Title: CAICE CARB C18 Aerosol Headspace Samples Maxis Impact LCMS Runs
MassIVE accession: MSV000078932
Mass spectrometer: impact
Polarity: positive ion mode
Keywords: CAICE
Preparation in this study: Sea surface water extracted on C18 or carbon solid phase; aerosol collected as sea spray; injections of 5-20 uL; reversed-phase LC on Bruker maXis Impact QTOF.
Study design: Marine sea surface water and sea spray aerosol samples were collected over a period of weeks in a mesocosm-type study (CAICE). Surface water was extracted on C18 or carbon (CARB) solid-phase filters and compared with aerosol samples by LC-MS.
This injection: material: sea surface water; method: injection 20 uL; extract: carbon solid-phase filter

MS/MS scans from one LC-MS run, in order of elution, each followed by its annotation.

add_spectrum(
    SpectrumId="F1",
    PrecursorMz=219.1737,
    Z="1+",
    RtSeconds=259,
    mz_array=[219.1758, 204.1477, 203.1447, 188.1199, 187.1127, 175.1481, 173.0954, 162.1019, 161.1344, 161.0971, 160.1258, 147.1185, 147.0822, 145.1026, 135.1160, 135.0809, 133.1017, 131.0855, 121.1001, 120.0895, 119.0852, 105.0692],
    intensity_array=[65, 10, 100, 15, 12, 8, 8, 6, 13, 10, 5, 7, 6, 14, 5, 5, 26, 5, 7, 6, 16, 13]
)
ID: Ion formula C15H23O+; adduct and structure open. Likely class: Benzene and substituted derivatives. (p = 1.00).
Annotated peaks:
- m/z 219.1758 C15H23O+ precursor
- m/z 203.1447 C14H19O+ (CH4 lost)
- m/z 175.1481 C13H19+ (C2H4O lost)
- m/z 161.1344 C12H17+ (C3H6O lost)
- m/z 161.0971 C11H13O+ (C4H10 lost)
- m/z 147.1185 C11H15+ (C4H8O lost)
- m/z 147.0822 C10H11O+ (C5H12 lost)
- m/z 145.1026 C11H13+ (C4H10O lost)
- m/z 135.1160 C10H15+ (C5H8O lost)
- m/z 135.0809 C9H11O+ (C6H12 lost)
- m/z 133.1017 C10H13+ (C5H10O lost)
- m/z 131.0855 C10H11+ (C5H12O lost)
- m/z 121.1001 C9H13+ (C6H10O lost)
- m/z 119.0852 C9H11+
- m/z 105.0692 C8H9+

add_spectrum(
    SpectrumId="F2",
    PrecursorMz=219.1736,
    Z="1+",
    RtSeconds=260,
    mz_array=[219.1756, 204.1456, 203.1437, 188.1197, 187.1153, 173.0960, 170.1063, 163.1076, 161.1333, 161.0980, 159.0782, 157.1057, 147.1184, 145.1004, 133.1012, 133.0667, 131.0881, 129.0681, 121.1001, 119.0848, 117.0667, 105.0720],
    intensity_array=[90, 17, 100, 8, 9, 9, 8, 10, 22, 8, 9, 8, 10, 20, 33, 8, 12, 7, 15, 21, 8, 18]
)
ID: Ion formula C15H23O+; adduct and structure open. (p = 1.00).
Annotated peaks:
- m/z 219.1756 C15H23O+ precursor
- m/z 203.1437 C14H19O+ (CH4 lost)
- m/z 161.1333 C12H17+ (C3H6O lost)
- m/z 161.0980 C11H13O+ (C4H10 lost)
- m/z 147.1184 C11H15+ (C4H8O lost)
- m/z 145.1004 C11H13+ (C4H10O lost)
- m/z 133.1012 C10H13+ (C5H10O lost)
- m/z 133.0667 C9H9O+ (C6H14 lost)
- m/z 121.1001 C9H13+ (C6H10O lost)
- m/z 119.0848 C9H11+

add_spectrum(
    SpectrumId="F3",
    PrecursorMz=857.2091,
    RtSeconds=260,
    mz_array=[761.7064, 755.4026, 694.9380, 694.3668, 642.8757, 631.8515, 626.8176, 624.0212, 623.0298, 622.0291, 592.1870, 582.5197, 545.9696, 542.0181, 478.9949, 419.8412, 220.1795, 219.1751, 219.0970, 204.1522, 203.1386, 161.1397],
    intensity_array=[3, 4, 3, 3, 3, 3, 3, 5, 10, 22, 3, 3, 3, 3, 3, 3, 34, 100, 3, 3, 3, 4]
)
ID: No annotation.

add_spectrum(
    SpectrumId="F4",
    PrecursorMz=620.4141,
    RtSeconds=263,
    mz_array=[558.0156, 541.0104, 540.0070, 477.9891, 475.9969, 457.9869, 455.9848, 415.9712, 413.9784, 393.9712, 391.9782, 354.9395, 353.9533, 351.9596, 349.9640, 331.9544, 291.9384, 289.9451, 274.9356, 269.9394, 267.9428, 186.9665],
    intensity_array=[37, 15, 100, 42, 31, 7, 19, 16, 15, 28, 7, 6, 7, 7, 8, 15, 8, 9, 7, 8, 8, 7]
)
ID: No annotation.

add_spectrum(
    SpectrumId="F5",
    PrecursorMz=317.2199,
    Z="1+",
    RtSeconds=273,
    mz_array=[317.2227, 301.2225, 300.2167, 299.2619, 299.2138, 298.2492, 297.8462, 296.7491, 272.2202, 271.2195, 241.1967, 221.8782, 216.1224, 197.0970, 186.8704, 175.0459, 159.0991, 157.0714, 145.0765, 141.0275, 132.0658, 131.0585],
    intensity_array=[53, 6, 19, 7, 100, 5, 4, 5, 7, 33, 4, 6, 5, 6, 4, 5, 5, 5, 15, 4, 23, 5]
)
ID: Likely formula C19H28N2O2 ([M+H]+, ion C19H29N2O2+). (p = 0.94).
Candidates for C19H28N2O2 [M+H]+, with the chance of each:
- O=C(O)CCCCCCCCCCCc1nc2ccccc2[nH]1 (in silico): 22%
- none of these: 78%
Annotated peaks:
- m/z 317.2227 C19H29N2O2+ precursor
- m/z 299.2138 C19H27N2O+ (H2O lost)
- m/z 271.2195 C18H27N2+ (CH2O2 lost)
- m/z 241.1967 C18H25+ (CH4N2O2 lost)
- m/z 145.0765 C9H9N2+
- m/z 131.0585 C8H7N2+

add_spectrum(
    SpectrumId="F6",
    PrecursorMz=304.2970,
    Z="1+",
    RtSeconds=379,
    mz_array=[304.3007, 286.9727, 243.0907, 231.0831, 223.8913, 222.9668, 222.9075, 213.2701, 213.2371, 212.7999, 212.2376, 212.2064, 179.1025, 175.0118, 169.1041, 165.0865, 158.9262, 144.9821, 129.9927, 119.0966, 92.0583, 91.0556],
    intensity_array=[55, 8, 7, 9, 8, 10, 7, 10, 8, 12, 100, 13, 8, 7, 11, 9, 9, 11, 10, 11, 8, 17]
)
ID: Ion formula C21H38N+; adduct and structure open. Likely class: Benzene and substituted derivatives. (p = 0.93).
Annotated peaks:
- m/z 304.3007 C21H38N+ precursor
- m/z 212.2376 C14H30N+ (C7H8 lost)
- m/z 91.0556 C7H7+
